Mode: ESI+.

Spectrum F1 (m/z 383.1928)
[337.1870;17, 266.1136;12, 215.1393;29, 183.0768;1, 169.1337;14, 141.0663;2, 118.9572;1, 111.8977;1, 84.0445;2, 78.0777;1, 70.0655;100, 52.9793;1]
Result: C17H27N4O6+; most likely C17H26N4O6 as [M+H]+. No structure assigned. Likely class: Polypeptides. Retention 3.2 min.
Assigned peaks: 70.0655 = C4H8N+ | 169.1337 = C9H17N2O+ | 215.1393 = C10H19N2O3+ | 266.1136 = C12H16N3O4+ | 337.1870 = C16H25N4O4+ (CH2O2 lost)
Structure candidates for C17H26N4O6 [M+H]+, most likely first: 20% CC(C)C(NC(=O)C1CCCN1C(=O)CNC(=O)C1CCC(=O)N1)C(=O)O (in silico) | 80% none of these

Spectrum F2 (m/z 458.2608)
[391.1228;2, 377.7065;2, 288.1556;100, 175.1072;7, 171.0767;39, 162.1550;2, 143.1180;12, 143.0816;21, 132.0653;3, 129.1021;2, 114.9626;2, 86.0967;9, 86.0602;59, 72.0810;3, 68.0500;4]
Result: C20H36N5O7+; most likely C20H35N5O7 as [M+H]+. No structure assigned. Likely class: Carboxylic acids and derivatives. Retention 3.6 min.
Assigned peaks: 86.0602 = C4H8NO+ | 86.0967 = C5H12N+ | 143.0816 = C6H11N2O2+ | 143.1180 = C7H15N2O+ | 171.0767 = C7H11N2O3+ | 175.1072 = C7H15N2O3+ | 288.1556 = C12H22N3O5+

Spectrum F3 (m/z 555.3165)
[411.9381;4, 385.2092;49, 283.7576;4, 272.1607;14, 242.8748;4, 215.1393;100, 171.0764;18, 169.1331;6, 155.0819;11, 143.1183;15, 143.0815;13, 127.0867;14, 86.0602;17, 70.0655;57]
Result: C25H43N6O8+; most likely C25H42N6O8 as [M+H]+. No structure assigned. Retention 3.6 min.
Assigned peaks: 70.0655 = C4H8N+ | 86.0602 = C4H8NO+ | 127.0867 = C6H11N2O+ | 143.0815 = C6H11N2O2+ | 143.1183 = C7H15N2O+ | 155.0819 = C7H11N2O2+ | 169.1331 = C9H17N2O+ | 171.0764 = C7H11N2O3+ | 215.1393 = C10H19N2O3+ | 272.1607 = C12H22N3O4+ | 385.2092 = C17H29N4O6+

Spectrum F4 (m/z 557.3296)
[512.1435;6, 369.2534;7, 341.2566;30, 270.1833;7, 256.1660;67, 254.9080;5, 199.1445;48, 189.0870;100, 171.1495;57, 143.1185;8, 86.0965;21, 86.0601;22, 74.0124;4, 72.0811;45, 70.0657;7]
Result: C25H45N6O8+; most likely C25H44N6O8 as [M+H]+. No structure assigned. Retention 3.7 min.
Assigned peaks: 70.0657 = C4H8N+ | 72.0811 = C4H10N+ | 86.0601 = C4H8NO+ | 86.0965 = C5H12N+ | 143.1185 = C7H15N2O+ | 171.1495 = C9H19N2O+ | 189.0870 = C7H13N2O4+ | 199.1445 = C10H19N2O2+ | 256.1660 = C12H22N3O3+ | 369.2534 = C23H33N2O2+

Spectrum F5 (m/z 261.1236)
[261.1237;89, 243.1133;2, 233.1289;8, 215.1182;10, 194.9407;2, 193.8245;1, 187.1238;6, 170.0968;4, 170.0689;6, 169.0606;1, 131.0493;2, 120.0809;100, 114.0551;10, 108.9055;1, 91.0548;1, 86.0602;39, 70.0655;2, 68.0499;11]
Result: Formula C14H16N2O3, ion [M+H]+. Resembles cyclo(-L-Phe-D-6-Hyp) (O=C1C(Cc2ccccc2)NC(=O)C2(O)CCCN12) but not peak for peak; possibly an isomer. The isomer cyclo(Phe-4-Hyp) (O=C1NC(Cc2ccccc2)C(=O)N2CC(O)CC12) fits about as well. (Organic acids and derivatives > Carboxylic acids and derivatives). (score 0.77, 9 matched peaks). Retention 3.8 min.
Assigned peaks: 68.0499 = C4H6N+ | 70.0655 = C4H8N+ | 86.0602 = C4H8NO+ | 91.0548 = C7H7+ | 114.0551 = C5H8NO2+ | 120.0809 = C8H10N+ | 131.0493 = C9H7O+ | 170.0968 = C12H12N+ (C2H5NO3 lost) | 187.1238 = C12H15N2+ (C2H2O3 lost) | 215.1182 = C13H15N2O+ (CH2O2 lost) | 261.1237 = C14H17N2O3+ precursor

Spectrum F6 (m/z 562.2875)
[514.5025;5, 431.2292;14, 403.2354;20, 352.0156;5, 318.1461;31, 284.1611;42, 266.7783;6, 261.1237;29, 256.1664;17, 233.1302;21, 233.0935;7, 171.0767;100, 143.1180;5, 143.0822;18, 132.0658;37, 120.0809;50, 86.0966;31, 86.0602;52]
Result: C27H40N5O8+; most likely C27H39N5O8 as [M+H]+. No structure assigned. Likely class: Carboxylic acids and derivatives. Retention 4.7 min.
Assigned peaks: 86.0602 = C4H8NO+ | 86.0966 = C5H12N+ | 120.0809 = C8H10N+ | 132.0658 = C5H10NO3+ | 143.0822 = C6H11N2O2+ | 143.1180 = C7H15N2O+ | 171.0767 = C7H11N2O3+ | 256.1664 = C12H22N3O3+ | 261.1237 = C14H17N2O3+ | 284.1611 = C13H22N3O4+ | 431.2292 = C22H31N4O5+

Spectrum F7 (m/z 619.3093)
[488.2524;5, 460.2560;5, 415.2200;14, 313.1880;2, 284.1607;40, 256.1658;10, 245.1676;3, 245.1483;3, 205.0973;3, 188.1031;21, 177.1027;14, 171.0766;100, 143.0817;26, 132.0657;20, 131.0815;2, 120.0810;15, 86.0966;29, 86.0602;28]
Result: C29H43N6O9+; most likely C29H42N6O9 as [M+H]+. No structure assigned. Likely class: Carboxylic acids and derivatives. Retention 4.8 min.
Assigned peaks: 86.0602 = C4H8NO+ | 86.0966 = C5H12N+ | 120.0810 = C8H10N+ | 132.0657 = C5H10NO3+ | 143.0817 = C6H11N2O2+ | 171.0766 = C7H11N2O3+ | 177.1027 = C10H13N2O+ | 188.1031 = C7H14N3O3+ | 256.1658 = C12H22N3O3+ | 284.1607 = C13H22N3O4+ | 415.2200 = C18H31N4O7+
Structure candidates for C29H42N6O9 [M+H]+, most likely first: 12% CC(C)CC(NC(=O)CNC(=O)C1CC(O)CN1C(=O)C(Cc1ccccc1)NC(=O)CN)C(=O)N1CC(O)CC1C(=O)O (in silico) | 3% CCC(C)C(NC(=O)CNC(=O)C1CC(O)CN1C(=O)C(Cc1ccccc1)NC(=O)CN)C(=O)N1CC(O)CC1C(=O)O (in silico) | 85% none of these

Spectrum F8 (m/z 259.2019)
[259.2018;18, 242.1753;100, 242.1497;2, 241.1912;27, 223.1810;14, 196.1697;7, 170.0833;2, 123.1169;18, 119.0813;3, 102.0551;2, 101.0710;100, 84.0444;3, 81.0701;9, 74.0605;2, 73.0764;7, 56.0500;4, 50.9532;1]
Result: C13H27N2O3+; most likely C13H26N2O3 as [M+H]+. No structure assigned. Likely class: Carboxylic acids and derivatives. Retention 5.5 min.
Assigned peaks: 73.0764 = C3H9N2+ | 81.0701 = C6H9+ | 101.0710 = C4H9N2O+ | 123.1169 = C9H15+ | 196.1697 = C12H22NO+ (CH5NO2 lost) | 223.1810 = C13H23N2O+ (2 H2O lost) | 241.1912 = C13H25N2O2+ (H2O lost) | 242.1753 = C13H24NO3+ (NH3 lost) | 259.2018 = C13H27N2O3+ precursor
Structure candidates for C13H26N2O3 [M+H]+, most likely first: 13% CC(C)CCCCCC(=O)NC(CCN)C(=O)O (in silico) | 5% 4-amino-2-[[(6S)-6-methyloctanoyl]amino]butanoic acid, CCC(C)CCCCC(=O)NC(CCN)C(=O)O | 3% 4-amino-2-(nonanoylamino)butanoic acid, CCCCCCCCC(=O)NC(CCN)C(=O)O (in silico) | 79% none of these

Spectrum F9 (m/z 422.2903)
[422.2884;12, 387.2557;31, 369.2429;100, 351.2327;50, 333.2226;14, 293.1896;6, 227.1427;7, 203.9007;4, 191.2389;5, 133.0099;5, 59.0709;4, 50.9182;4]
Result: Ion formula C24H40NO5+; adduct and structure open. Likely class: Steroids and steroid derivatives. Retention 8.6 min.
Assigned peaks: 227.1427 = C16H19O+ | 293.1896 = C21H25O+ | 333.2226 = C24H29O+ (H11NO4 lost) | 351.2327 = C24H31O2+ (H9NO3 lost) | 369.2429 = C24H33O3+ (2 H2O + NH3 lost) | 422.2884 = C24H40NO5+ precursor
Structure candidates for C24H36O5 [M+NH4]+, most likely first: 13% 6,7-diketolithocholic acid, CC(CCC(=O)O)C1CCC2C3C(=O)C(=O)C4CC(O)CCC4(C)C3CCC12C | 11% 3a-7,12-diketo-cholanic-acid, CC(CCC(=O)O)C1CCC2C3C(=O)CC4CC(O)CCC4(C)C3CC(=O)C12C | 76% none of these

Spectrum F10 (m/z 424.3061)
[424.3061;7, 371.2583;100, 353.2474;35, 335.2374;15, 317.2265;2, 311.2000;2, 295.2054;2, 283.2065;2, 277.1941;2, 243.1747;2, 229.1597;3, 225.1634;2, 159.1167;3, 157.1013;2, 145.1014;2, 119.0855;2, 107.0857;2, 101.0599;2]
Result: Ion formula C24H42NO5+; adduct and structure open. Likely class: Steroids and steroid derivatives. Retention 9.3 min.
Assigned peaks: 335.2374 = C24H31O+ (H11NO4 lost) | 353.2474 = C24H33O2+ (H9NO3 lost) | 371.2583 = C24H35O3+ (2 H2O + NH3 lost) | 424.3061 = C24H42NO5+ precursor

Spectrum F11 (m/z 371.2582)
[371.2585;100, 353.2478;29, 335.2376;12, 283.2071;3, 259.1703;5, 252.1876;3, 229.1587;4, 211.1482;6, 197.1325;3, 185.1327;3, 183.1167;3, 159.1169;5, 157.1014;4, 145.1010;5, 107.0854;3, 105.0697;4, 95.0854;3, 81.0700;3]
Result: Ion formula C24H35O3+; adduct and structure open. Likely class: Steroids and steroid derivatives. Possibly an in-source product of F10. Retention 9.3 min.
Assigned peaks: 81.0700 = C6H9+ | 95.0854 = C7H11+ | 105.0697 = C8H9+ | 107.0854 = C8H11+ | 145.1010 = C11H13+ | 157.1014 = C12H13+ | 159.1169 = C12H15+ | 183.1167 = C14H15+ | 185.1327 = C14H17+ | 197.1325 = C15H17+ | 211.1482 = C16H19+ | 229.1587 = C16H21O+ | 252.1876 = C19H24+• | 259.1703 = C17H23O2+ | 335.2376 = C24H31O+ (2 H2O lost) | 353.2478 = C24H33O2+ (H2O lost) | 371.2585 = C24H35O3+ precursor

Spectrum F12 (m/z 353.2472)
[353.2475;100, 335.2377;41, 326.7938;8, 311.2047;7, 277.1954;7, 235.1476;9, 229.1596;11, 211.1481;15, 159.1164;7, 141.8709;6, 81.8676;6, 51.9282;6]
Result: Ion formula C24H33O2+; adduct and structure open. May be an in-source fragment. Retention 9.3 min.
Assigned peaks: 159.1164 = C12H15+ | 211.1481 = C16H19+ | 229.1596 = C16H21O+ | 235.1476 = C18H19+ | 277.1954 = C21H25+ (C3H8O2 lost) | 335.2377 = C24H31O+ (H2O lost) | 353.2475 = C24H33O2+ precursor

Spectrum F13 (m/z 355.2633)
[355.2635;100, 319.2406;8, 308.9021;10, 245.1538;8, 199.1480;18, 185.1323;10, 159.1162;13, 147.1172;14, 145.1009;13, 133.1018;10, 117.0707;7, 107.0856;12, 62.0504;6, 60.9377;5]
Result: Ion formula C24H35O2+; adduct and structure open. Likely class: Steroids and steroid derivatives. Retention 9.4 min.
Assigned peaks: 107.0856 = C8H11+ | 117.0707 = C9H9+ | 133.1018 = C10H13+ | 145.1009 = C11H13+ | 147.1172 = C11H15+ | 159.1162 = C12H15+ | 185.1323 = C14H17+ | 199.1480 = C15H19+ | 245.1538 = C16H21O2+ | 355.2635 = C24H35O2+ precursor
Structure candidates for C24H38O4 [M+H-2H2O]+, most likely first: 18% Apocholic acid, CC(CCC(=O)O)C1CCC2=C3CCC4CC(O)CCC4(C)C3CC(O)C21C | 8% 7alpha,12alpha-Dihydroxy-5beta-chol-2-en-24-oic Acid, CC(CCC(=O)O)C1CCC2C3C(O)CC4CC=CCC4(C)C3CC(O)C12C | 5% 3a,7k-chenodeoxy-cholic-acid, CC(CCC(=O)O)C1CCC2C3C(=O)CC4CC(O)CCC4(C)C3CCC12C | 69% none of these

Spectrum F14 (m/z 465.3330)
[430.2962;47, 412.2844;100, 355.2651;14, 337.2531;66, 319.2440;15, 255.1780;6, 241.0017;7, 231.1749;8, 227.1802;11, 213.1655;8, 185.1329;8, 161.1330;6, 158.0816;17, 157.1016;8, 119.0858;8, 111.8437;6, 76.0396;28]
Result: C26H45N2O5+; most likely C26H41NO5 as [M+NH4]+. No structure assigned. Likely class: Steroids and steroid derivatives. Retention 9.7 min.
Assigned peaks: 76.0396 = C2H6NO2+ | 119.0858 = C9H11+ | 157.1016 = C12H13+ | 158.0816 = C7H12NO3+ | 161.1330 = C12H17+ | 185.1329 = C14H17+ | 227.1802 = C17H23+ | 231.1749 = C16H23O+ | 337.2531 = C24H33O+ | 412.2844 = C26H38NO3+ (2 H2O + NH3 lost) | 430.2962 = C26H40NO4+ (H2O + NH3 lost)
Structure candidates for C26H41NO5 [M+NH4]+, most likely first: 12% CC(CCC(=O)NCC(=O)O)C1CCC2C3CCC4CC(=O)CCC4(C)C3CC(O)C12C (in silico) | 88% none of these

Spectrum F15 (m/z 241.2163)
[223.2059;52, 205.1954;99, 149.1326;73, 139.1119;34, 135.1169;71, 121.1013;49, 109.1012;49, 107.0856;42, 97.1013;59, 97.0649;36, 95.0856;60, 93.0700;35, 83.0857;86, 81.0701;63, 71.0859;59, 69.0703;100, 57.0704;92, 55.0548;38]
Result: Level 3: related to the [M+H-H2O]+ ion of 16-hydroxypalmitic acid, O=C(O)CCCCCCCCCCCCCCCO, with -CH2 (-14.0157 Da). Ion formula C15H29O2+. Retention 10.5 min.
Assigned peaks: 55.0548 = C4H7+ | 57.0704 = C4H9+ | 69.0703 = C5H9+ | 71.0859 = C5H11+ | 81.0701 = C6H9+ | 83.0857 = C6H11+ | 93.0700 = C7H9+ | 95.0856 = C7H11+ | 97.0649 = C6H9O+ | 97.1013 = C7H13+ | 107.0856 = C8H11+ | 109.1012 = C8H13+ | 121.1013 = C9H13+ | 139.1119 = C9H15O+ | 205.1954 = C15H25+ (2 H2O lost) | 223.2059 = C15H27O+ (H2O lost)

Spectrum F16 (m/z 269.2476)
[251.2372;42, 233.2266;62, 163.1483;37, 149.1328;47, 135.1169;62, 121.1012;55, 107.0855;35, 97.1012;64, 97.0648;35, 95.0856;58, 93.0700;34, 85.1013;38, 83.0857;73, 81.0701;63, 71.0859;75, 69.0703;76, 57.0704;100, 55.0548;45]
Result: Ion formula C17H33O2+; adduct and structure open. Retention 11.1 min.
Assigned peaks: 55.0548 = C4H7+ | 57.0704 = C4H9+ | 69.0703 = C5H9+ | 71.0859 = C5H11+ | 81.0701 = C6H9+ | 83.0857 = C6H11+ | 85.1013 = C6H13+ | 93.0700 = C7H9+ | 95.0856 = C7H11+ | 97.0648 = C6H9O+ | 97.1012 = C7H13+ | 107.0855 = C8H11+ | 121.1012 = C9H13+ | 135.1169 = C10H15+ | 233.2266 = C17H29+ (2 H2O lost) | 251.2372 = C17H31O+ (H2O lost)
Structure candidates for C17H34O3 [M+H-H2O]+, most likely first: 7% methyl 7-hydroxyhexadecanoate, CCCCCCCCCC(O)CCCCCC(=O)OC | 7% methyl 10-hydroxyhexadecanoate, CCCCCCC(O)CCCCCCCCC(=O)OC | 6% methyl 8-hydroxyhexadecanoate, CCCCCCCCC(O)CCCCCCC(=O)OC | 5% methyl 6-hydroxyhexadecanoate, CCCCCCCCCCC(O)CCCCC(=O)OC | 3% methyl 9-hydroxyhexadecanoate, CCCCCCCC(O)CCCCCCCC(=O)OC | 72% none of these

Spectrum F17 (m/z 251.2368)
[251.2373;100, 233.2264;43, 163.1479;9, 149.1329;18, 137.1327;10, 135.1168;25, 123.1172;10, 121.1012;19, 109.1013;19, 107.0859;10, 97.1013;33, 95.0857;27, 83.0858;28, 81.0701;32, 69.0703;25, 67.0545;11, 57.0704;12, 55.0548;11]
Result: Ion formula C17H31O+; adduct and structure open. Retention 11.1 min.
Assigned peaks: 55.0548 = C4H7+ | 57.0704 = C4H9+ | 67.0545 = C5H7+ | 69.0703 = C5H9+ | 81.0701 = C6H9+ | 83.0858 = C6H11+ | 95.0857 = C7H11+ | 97.1013 = C7H13+ | 107.0859 = C8H11+ | 109.1013 = C8H13+ | 121.1012 = C9H13+ | 123.1172 = C9H15+ | 135.1168 = C10H15+ | 137.1327 = C10H17+ | 149.1329 = C11H17+ | 163.1479 = C12H19+ (C5H12O lost) | 233.2264 = C17H29+ (H2O lost) | 251.2373 = C17H31O+ precursor

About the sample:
Species: Paenibacillus polymyxa
Acquired on: Q Exactive
Study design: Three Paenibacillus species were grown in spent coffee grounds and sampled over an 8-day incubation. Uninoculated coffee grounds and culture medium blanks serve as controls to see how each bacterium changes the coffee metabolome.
Sample metadata: extract: methanol-water 1:1; time: 8 days; method: C18 positive mode Q Exactive; treatment: inoculated with Paenibacillus; material: spent coffee grounds
Study: Paenibacillus in spent coffee grounds
